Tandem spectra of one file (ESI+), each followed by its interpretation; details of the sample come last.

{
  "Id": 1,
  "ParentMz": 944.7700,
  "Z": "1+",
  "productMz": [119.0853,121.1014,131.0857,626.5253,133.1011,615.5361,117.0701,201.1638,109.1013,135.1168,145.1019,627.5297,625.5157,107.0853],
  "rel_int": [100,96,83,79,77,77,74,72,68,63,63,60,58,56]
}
Composition C61H102NO6+; not identified further. Likely class: Glycerolipids. Confidence 0.98. Elutes at 1219 s. CE 30.
Fragment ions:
m/z 107.0853 C8H11+
m/z 109.1013 C8H13+
m/z 117.0701 C9H9+
m/z 119.0853 C9H11+
m/z 121.1014 C9H13+
m/z 131.0857 C10H11+
m/z 133.1011 C10H13+
m/z 135.1168 C10H15+
m/z 145.1019 C11H13+
m/z 201.1638 C15H21+
m/z 615.5361 C43H69NO+•
m/z 626.5253 C41H70O4+•

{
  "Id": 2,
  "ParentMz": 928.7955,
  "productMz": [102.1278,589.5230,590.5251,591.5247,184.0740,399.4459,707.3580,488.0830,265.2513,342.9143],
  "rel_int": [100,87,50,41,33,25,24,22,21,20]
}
Unassigned. Elutes at 1219 s. CE 30.

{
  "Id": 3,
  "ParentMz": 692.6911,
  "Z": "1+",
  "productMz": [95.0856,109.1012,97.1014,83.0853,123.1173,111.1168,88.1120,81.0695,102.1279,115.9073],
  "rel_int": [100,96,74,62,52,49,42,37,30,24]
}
Tentative composition C45H90NO3+. Confidence 0.71. Elutes at 1220 s. CE 30.
Fragment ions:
m/z 81.0695 C6H9+
m/z 83.0853 C6H11+
m/z 95.0856 C7H11+
m/z 97.1014 C7H13+
m/z 109.1012 C8H13+
m/z 111.1168 C8H15+
m/z 123.1173 C9H15+

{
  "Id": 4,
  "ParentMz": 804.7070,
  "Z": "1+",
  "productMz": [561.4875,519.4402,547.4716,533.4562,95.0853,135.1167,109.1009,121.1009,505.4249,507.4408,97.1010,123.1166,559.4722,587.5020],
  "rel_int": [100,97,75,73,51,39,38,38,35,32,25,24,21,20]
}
[M+NH4]+ of TG 47:3, C50H90O6 (rule-based lipid annotation). Elutes at 1220 s. CE 30.
Fragment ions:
m/z 95.0853 C7H11+
m/z 97.1010 C7H13+
m/z 109.1009 C8H13+
m/z 121.1009 C9H13+
m/z 123.1166 C9H15+
m/z 135.1167 C10H15+
m/z 505.4249 C32H57O4+
m/z 507.4408 C32H59O4+
m/z 519.4402 C33H59O4+
m/z 533.4562 C34H61O4+
m/z 547.4716 C35H63O4+
m/z 559.4722 C36H63O4+
m/z 561.4875 C36H65O4+
m/z 587.5020 C38H67O4+

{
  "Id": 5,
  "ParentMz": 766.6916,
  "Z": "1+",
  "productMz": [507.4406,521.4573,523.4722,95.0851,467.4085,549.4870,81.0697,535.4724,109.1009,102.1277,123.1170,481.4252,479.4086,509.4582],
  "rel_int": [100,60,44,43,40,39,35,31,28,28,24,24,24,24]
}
Composition C47H92NO6+; not identified further. Confidence 1.00. Elutes at 1220 s. CE 30.
Fragment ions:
m/z 81.0697 C6H9+
m/z 95.0851 C7H11+
m/z 109.1009 C8H13+
m/z 123.1170 C9H15+
m/z 467.4085 C29H55O4+
m/z 479.4086 C30H55O4+
m/z 481.4252 C30H57O4+
m/z 507.4406 C32H59O4+
m/z 523.4722 C33H63O4+
m/z 535.4724 C34H63O4+
m/z 549.4870 C35H65O4+

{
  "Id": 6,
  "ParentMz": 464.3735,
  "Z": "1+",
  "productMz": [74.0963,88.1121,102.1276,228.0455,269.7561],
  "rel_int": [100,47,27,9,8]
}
Composition C28H50NO4+; not identified further. Confidence 0.98. Elutes at 1221 s. CE 30.
Fragment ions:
m/z 74.0963 C4H12N+
m/z 88.1121 C5H14N+
m/z 102.1276 C6H16N+

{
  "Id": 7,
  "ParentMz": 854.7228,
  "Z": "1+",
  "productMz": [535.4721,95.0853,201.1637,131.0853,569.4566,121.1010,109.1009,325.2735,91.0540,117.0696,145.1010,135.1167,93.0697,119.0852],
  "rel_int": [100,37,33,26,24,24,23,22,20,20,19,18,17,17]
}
Level 3: TG 51:6 | C54H92O6 | [M+NH4]+. Elutes at 1222 s. CE 30.
Fragment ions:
m/z 91.0540 C7H7+
m/z 93.0697 C7H9+
m/z 95.0853 C7H11+
m/z 109.1009 C8H13+
m/z 117.0696 C9H9+
m/z 119.0852 C9H11+
m/z 121.1010 C9H13+
m/z 131.0853 C10H11+
m/z 135.1167 C10H15+
m/z 145.1010 C11H13+
m/z 201.1637 C15H21+
m/z 325.2735 C20H37O3+
m/z 535.4721 C34H63O4+
m/z 569.4566 C37H61O4+

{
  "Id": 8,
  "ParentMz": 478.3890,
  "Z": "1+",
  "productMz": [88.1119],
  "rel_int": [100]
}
Composition C29H52NO4+; not identified further. Confidence 0.97. Elutes at 1222 s. CE 30.
Fragment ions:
m/z 88.1119 C5H14N+

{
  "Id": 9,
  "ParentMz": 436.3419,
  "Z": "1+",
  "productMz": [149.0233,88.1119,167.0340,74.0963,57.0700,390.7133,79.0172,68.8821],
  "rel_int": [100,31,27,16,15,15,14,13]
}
Composition C26H46NO4+; not identified further. Confidence 1.00. Elutes at 1222 s. CE 30.
Fragment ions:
m/z 57.0700 C4H9+
m/z 79.0172 C5H3O+
m/z 149.0233 C8H5O3+
m/z 167.0340 C8H7O4+

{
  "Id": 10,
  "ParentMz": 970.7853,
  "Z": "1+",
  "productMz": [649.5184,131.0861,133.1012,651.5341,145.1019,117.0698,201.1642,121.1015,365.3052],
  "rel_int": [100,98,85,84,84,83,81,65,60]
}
Ion C63H104NO6+, likely [M+NH4]+ of C63H100O6; structure open. Likely class: Glycerolipids. Confidence 0.97. Elutes at 1222 s. CE 30.
Fragment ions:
m/z 117.0698 C9H9+
m/z 121.1015 C9H13+
m/z 131.0861 C10H11+
m/z 133.1012 C10H13+
m/z 145.1019 C11H13+
m/z 201.1642 C15H21+
m/z 365.3052 C23H41O3+
m/z 649.5184 C43H69O4+
m/z 651.5341 C43H71O4+

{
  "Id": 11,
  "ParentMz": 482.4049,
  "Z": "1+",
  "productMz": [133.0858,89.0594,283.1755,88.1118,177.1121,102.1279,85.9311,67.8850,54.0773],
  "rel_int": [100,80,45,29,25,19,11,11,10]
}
Composition C25H56NO7+; not identified further. Confidence 0.98. Elutes at 1222 s. CE 30.
Fragment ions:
m/z 283.1755 C12H27O7+ (loss of C13H29N)

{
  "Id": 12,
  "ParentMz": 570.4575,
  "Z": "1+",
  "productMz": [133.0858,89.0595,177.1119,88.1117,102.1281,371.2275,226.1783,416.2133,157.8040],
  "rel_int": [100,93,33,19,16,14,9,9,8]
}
Ion C29H64NO9+, likely [M+NH4]+ of C29H60O9; structure open. Confidence 0.93. Elutes at 1222 s. CE 30.
Possible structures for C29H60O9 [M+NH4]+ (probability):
CCCCCCCCCCCC(C)OCCOCCOCCOCCOCCOCCOCCOCCO: 26%
CCCCCCCCCCCCCOCCOCCOCCOCCOCCOCCOCCOCCO: 14%
CCCCCCCCCCC(CC)OCCOCCOCCOCCOCCOCCOCCOCCO (in silico): 4%
CCCCCCC(CCCCCC)OCCOCCOCCOCCOCCOCCOCCOCCO (in silico): 3%
something else: 53%
Fragment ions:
m/z 89.0595 C4H9O2+
m/z 133.0858 C6H13O3+
m/z 177.1119 C8H17O4+
m/z 371.2275 C16H35O9+ (loss of C13H29N)

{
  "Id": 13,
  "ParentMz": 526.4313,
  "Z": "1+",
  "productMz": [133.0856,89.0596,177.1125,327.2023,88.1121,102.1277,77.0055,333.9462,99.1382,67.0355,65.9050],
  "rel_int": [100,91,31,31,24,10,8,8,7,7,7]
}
Composition C27H60NO8+; not identified further. Likely class: Organooxygen compounds. Confidence 0.99. Elutes at 1222 s. CE 30.

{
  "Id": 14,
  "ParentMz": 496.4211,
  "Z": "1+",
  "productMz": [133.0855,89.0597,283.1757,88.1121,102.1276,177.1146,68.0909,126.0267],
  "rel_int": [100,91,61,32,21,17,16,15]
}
Composition C26H58NO7+; not identified further. Confidence 0.92. Elutes at 1222 s. CE 30.
Fragment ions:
m/z 283.1757 C12H27O7+

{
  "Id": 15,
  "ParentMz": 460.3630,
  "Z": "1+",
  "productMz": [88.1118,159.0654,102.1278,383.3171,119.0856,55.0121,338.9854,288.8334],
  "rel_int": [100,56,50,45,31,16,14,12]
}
Composition C25H50NO6+; not identified further. Confidence 0.96. Elutes at 1223 s. CE 30.
Fragment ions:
m/z 119.0856 C9H11+
m/z 159.0654 C7H11O4+

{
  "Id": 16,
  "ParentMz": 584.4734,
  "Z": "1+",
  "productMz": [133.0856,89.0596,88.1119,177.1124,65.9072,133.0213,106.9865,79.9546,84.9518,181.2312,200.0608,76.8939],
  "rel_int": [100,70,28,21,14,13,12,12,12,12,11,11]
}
Composition C30H66NO9+; not identified further. Confidence 0.97. Elutes at 1223 s. CE 30.
Fragment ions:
m/z 89.0596 C4H9O2+
m/z 133.0856 C6H13O3+
m/z 177.1124 C8H17O4+

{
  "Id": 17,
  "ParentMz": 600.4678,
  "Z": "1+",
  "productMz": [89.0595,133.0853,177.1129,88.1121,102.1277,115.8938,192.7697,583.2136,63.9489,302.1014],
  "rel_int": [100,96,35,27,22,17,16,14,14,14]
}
Composition C30H66NO10+; not identified further. Likely class: Organooxygen compounds. Confidence 0.99. Elutes at 1223 s. CE 30.
Fragment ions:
m/z 89.0595 C4H9O2+
m/z 133.0853 C6H13O3+

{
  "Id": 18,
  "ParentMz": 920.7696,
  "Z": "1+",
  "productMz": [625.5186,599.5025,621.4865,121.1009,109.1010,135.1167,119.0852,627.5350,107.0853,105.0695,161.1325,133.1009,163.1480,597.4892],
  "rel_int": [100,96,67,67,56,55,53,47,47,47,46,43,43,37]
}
Level 3: TG 56:8 | C59H98O6 | [M+NH4]+. Elutes at 1223 s. CE 30.
Fragment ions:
m/z 105.0695 C8H9+
m/z 107.0853 C8H11+
m/z 109.1010 C8H13+
m/z 119.0852 C9H11+
m/z 121.1009 C9H13+
m/z 133.1009 C10H13+
m/z 135.1167 C10H15+
m/z 161.1325 C12H17+
m/z 163.1480 C12H19+
m/z 599.5025 C39H67O4+
m/z 621.4865 C41H65O4+
m/z 625.5186 C41H69O4+
m/z 627.5350 C41H71O4+

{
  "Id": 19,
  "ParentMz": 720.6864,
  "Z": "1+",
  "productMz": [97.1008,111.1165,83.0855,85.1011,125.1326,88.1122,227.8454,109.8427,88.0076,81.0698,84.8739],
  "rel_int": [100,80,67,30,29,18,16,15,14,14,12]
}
Composition C46H90NO4+; not identified further. Confidence 0.95. Elutes at 1224 s. CE 30.
Fragment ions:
m/z 81.0698 C6H9+
m/z 83.0855 C6H11+
m/z 85.1011 C6H13+
m/z 97.1008 C7H13+
m/z 111.1165 C8H15+
m/z 125.1326 C9H17+

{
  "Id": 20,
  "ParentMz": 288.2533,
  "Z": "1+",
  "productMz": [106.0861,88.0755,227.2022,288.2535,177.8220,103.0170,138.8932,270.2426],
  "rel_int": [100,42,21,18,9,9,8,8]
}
Lauryl diethanolamide, CCCCCCCCCCCC(=O)N(CCO)CCO or a close isomer (C16H33NO3, [M+H]+). Confidence 0.98. Elutes at 1224 s. CE 30.
Possible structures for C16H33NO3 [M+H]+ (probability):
Lauryl diethanolamide, CCCCCCCCCCCC(=O)N(CCO)CCO: 16%
something else: 84%
Fragment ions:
m/z 88.0755 C4H10NO+
m/z 106.0861 C4H12NO2+ (loss of C12H22O)
m/z 270.2426 C16H32NO2+ (loss of H2O)
m/z 288.2535 C16H34NO3+ precursor

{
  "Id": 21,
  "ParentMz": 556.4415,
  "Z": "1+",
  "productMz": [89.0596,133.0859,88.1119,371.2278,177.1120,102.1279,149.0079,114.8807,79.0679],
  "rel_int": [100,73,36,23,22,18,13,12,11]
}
Composition C28H62NO9+; not identified further. Confidence 1.00. Elutes at 1224 s. CE 30.
Fragment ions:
m/z 89.0596 C4H9O2+
m/z 133.0859 C6H13O3+
m/z 149.0079 C4H5O6+
m/z 177.1120 C8H17O4+
m/z 371.2278 C16H35O9+ (loss of C12H27N)

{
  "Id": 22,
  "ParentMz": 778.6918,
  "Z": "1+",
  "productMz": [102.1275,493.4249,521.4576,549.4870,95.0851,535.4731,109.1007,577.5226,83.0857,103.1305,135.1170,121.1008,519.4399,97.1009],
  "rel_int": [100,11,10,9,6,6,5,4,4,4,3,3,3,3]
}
Composition C48H92NO6+; not identified further. Likely class: Glycerolipids. Confidence 0.98. Elutes at 1225 s. CE 30.
Fragment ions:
m/z 95.0851 C7H11+
m/z 109.1007 C8H13+
m/z 493.4249 C31H57O4+
m/z 549.4870 C35H65O4+

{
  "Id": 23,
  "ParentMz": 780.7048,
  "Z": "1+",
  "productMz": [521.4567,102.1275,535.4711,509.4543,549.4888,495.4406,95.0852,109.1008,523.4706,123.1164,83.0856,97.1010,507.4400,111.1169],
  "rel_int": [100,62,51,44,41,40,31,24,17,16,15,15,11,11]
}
Composition C48H94NO6+; not identified further. Confidence 1.00. Elutes at 1225 s. CE 30.
Fragment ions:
m/z 83.0856 C6H11+
m/z 95.0852 C7H11+
m/z 97.1010 C7H13+
m/z 109.1008 C8H13+
m/z 111.1169 C8H15+
m/z 123.1164 C9H15+
m/z 495.4406 C31H59O4+
m/z 507.4400 C32H59O4+
m/z 509.4543 C32H61O4+
m/z 521.4567 C33H61O4+
m/z 523.4706 C33H63O4+
m/z 535.4711 C34H63O4+

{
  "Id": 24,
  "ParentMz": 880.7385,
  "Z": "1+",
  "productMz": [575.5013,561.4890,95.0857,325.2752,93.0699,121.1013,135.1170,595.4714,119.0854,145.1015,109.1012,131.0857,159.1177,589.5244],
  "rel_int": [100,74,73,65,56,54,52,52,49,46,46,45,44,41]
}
Composition C56H98NO6+; not identified further. Confidence 0.99. Elutes at 1227 s. CE 30.
Fragment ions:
m/z 93.0699 C7H9+
m/z 95.0857 C7H11+
m/z 109.1012 C8H13+
m/z 119.0854 C9H11+
m/z 121.1013 C9H13+
m/z 131.0857 C10H11+
m/z 135.1170 C10H15+
m/z 145.1015 C11H13+
m/z 325.2752 C23H35N+•
m/z 561.4890 C39H63NO+•
m/z 575.5013 C37H67O4+
m/z 595.4714 C39H63O4+

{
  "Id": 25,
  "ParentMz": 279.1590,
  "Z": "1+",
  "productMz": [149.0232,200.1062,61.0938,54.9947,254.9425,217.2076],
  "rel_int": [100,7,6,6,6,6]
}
Composition C16H23O4+; not identified further. Confidence 0.98. Elutes at 1227 s. CE 30.
Possible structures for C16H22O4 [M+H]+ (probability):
Dibutyl phthalate, CCCCOC(=O)c1ccccc1C(=O)OCCCC: 14%
Octyl hydrogen phthalate, CCCCCCCCOC(=O)c1ccccc1C(=O)O: 5%
Diisobutyl phthalate, CC(C)COC(=O)c1ccccc1C(=O)OCC(C)C: 5%
something else: 76%
Fragment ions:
m/z 149.0232 C8H5O3+ (loss of C8H18O)

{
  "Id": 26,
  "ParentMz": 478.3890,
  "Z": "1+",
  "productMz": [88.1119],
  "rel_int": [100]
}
Composition C29H52NO4+; not identified further. Confidence 0.97. Elutes at 1228 s. CE 30.
Fragment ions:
m/z 88.1119 C5H14N+

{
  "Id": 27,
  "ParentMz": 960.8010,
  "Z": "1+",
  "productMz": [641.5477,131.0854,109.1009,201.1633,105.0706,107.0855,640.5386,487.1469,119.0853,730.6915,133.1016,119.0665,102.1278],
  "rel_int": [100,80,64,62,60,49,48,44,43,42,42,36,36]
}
Composition C62H106NO6+; not identified further. Confidence 0.94. Elutes at 1228 s. CE 30.
Fragment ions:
m/z 105.0706 C8H9+
m/z 107.0855 C8H11+
m/z 109.1009 C8H13+
m/z 119.0853 C9H11+
m/z 131.0854 C10H11+
m/z 133.1016 C10H13+
m/z 201.1633 C15H21+
m/z 641.5477 C42H73O4+
m/z 730.6915 C44H92NO6+

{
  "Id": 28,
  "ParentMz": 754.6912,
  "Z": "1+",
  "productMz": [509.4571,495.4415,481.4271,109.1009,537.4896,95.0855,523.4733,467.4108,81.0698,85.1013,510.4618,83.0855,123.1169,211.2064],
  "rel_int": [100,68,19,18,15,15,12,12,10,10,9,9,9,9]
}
Level 3: TG 43:0 | C46H88O6 | [M+NH4]+. Elutes at 1228 s. CE 30.
Fragment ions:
m/z 81.0698 C6H9+
m/z 83.0855 C6H11+
m/z 85.1013 C6H13+
m/z 95.0855 C7H11+
m/z 109.1009 C8H13+
m/z 123.1169 C9H15+
m/z 509.4571 C32H61O4+

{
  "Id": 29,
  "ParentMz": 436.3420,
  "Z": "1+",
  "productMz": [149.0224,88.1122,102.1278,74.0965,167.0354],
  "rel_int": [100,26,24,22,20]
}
Composition C26H46NO4+; not identified further. Confidence 0.92. Elutes at 1229 s. CE 30.
Fragment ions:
m/z 74.0965 C4H12N+
m/z 88.1122 C5H14N+
m/z 102.1278 C6H16N+
m/z 149.0224 C8H5O3+

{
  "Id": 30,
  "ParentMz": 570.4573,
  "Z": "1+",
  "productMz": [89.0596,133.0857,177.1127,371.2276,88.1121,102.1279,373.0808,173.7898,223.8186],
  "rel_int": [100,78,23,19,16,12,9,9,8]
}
Ion C29H64NO9+, likely [M+NH4]+ of C29H60O9; structure open. Confidence 0.93. Elutes at 1229 s. CE 30.
Possible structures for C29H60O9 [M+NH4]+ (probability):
CCCCCCCCCCCC(C)OCCOCCOCCOCCOCCOCCOCCOCCO: 26%
CCCCCCCCCCCCCOCCOCCOCCOCCOCCOCCOCCOCCO: 14%
CCCCCCCCCCC(CC)OCCOCCOCCOCCOCCOCCOCCOCCO (in silico): 4%
CCCCCCC(CCCCCC)OCCOCCOCCOCCOCCOCCOCCOCCO (in silico): 3%
something else: 53%
Fragment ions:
m/z 89.0596 C4H9O2+
m/z 133.0857 C6H13O3+
m/z 177.1127 C8H17O4+
m/z 371.2276 C16H35O9+ (loss of C13H29N)

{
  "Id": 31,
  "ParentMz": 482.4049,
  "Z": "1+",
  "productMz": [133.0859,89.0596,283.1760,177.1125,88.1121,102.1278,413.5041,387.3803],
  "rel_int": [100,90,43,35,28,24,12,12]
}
Composition C25H56NO7+; not identified further. Confidence 0.98. Elutes at 1229 s. CE 30.

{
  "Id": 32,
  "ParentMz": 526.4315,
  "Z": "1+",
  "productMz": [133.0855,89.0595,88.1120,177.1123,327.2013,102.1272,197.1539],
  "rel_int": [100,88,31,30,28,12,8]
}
Composition C27H60NO8+; not identified further. Likely class: Organooxygen compounds. Confidence 0.99. Elutes at 1229 s. CE 30.
Fragment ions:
m/z 197.1539 C12H21O2+
m/z 327.2013 C14H31O8+ (loss of C13H29N)

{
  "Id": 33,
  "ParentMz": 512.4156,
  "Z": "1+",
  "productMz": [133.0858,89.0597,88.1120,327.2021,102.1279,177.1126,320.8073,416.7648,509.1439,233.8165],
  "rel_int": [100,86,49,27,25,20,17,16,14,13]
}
Composition C26H58NO8+; not identified further. Confidence 0.99. Elutes at 1229 s. CE 30.
Fragment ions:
m/z 89.0597 C4H9O2+
m/z 133.0858 C6H13O3+
m/z 177.1126 C8H17O4+

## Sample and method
Mass spectrometer: Thermo Orbitrap ID-X Tribrid
Run type: pooled QC
Method: positive mode lipidomics, C18
Run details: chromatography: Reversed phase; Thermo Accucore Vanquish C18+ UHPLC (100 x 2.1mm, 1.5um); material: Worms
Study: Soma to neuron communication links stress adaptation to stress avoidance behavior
